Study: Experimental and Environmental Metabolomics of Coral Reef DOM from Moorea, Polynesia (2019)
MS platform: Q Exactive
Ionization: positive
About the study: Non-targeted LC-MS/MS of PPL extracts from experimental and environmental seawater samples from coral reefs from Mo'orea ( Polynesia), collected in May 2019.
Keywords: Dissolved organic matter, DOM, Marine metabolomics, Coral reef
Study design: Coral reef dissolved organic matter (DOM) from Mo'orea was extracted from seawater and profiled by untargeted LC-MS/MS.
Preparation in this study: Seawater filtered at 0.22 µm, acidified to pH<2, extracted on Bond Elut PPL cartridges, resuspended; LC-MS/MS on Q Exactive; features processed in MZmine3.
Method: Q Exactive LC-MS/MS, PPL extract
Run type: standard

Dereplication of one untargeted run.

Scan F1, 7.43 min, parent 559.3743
79.0545 [10.4] [C6H7+]
91.0543 [4.0] [C7H7+]
94.0653 [4.3] [C6H8N+]
105.0700 [13.1] [C8H9+]
114.0915 [7.0] [C6H12NO+]
133.1014 [4.7] [C10H13+]
150.0915 [6.5] [C9H12NO+]
178.1228 [8.3] [C11H16NO+]
182.1180 [5.7] [C10H16NO2+]
196.1335 [5.8] [C11H18NO2+]
250.1806 [4.4] [C15H24NO2+]
336.2542 [4.0] [C20H34NO3+]
541.3640 [13.0] [C32H49N2O5+ (loss of H2O)]
559.3752 [100.0] [C32H51N2O6+ precursor]
-> Composition C32H51N2O6+; not identified further.

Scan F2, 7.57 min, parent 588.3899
166.1228 [100.0] [C10H16NO+]
308.2223 [13.8] [C18H30NO3+]
588.3909 [33.7] [C34H54NO7+ precursor]
-> Composition C34H54NO7+; not identified further.

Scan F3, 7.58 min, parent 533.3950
93.0700 [1.4] [C7H9+]
96.0809 [1.6] [C6H10N+]
107.0857 [1.4] [C8H11+]
119.0856 [1.6] [C9H11+]
133.1014 [1.4] [C10H13+]
140.1070 [1.8] [C8H14NO+]
166.1228 [1.5] [C10H16NO+]
178.1225 [1.3] [C11H16NO+]
246.2221 [11.4] [C17H28N+]
264.2326 [17.8] [C17H30NO+]
456.3478 [8.7] [C29H46NO3+ (loss of C2H7NO2)]
497.3743 [1.7] [C31H49N2O3+ (loss of 2 H2O)]
515.3851 [15.1] [C31H51N2O4+ (loss of H2O)]
533.3965 [100.0] [C31H53N2O5+ precursor]
-> Composition C31H53N2O5+; not identified further.

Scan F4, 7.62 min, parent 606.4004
122.0966 [7.8] [C8H12N+]
140.1071 [100.0] [C8H14NO+]
546.3793 [7.7] [C32H52NO6+ (loss of C2H4O2)]
588.3909 [12.6] [C34H54NO7+ (loss of H2O)]
606.4013 [92.7] [C34H56NO8+ precursor]
-> Best ion formula, uncertain: C34H56NO8+.

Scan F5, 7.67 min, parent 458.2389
95.0493 [76.1] [C6H7O+]
271.1332 [67.0]
303.1232 [78.1]
313.1439 [63.9] [C19H21O4+]
317.1389 [71.2]
331.1177 [73.9]
331.1549 [84.4] [C19H23O5+]
345.1706 [69.2] [C20H25O5+]
349.1281 [70.2]
363.1441 [86.3] [C19H23O7+ (loss of C3H13NO2)]
391.1378 [71.2]
391.1764 [100.0] [C21H27O7+ (loss of CH9NO2)]
409.1495 [96.6]
440.2811 [91.7]
-> Ion C22H36NO9+, likely [M+NH4]+ of C22H32O9; structure open.
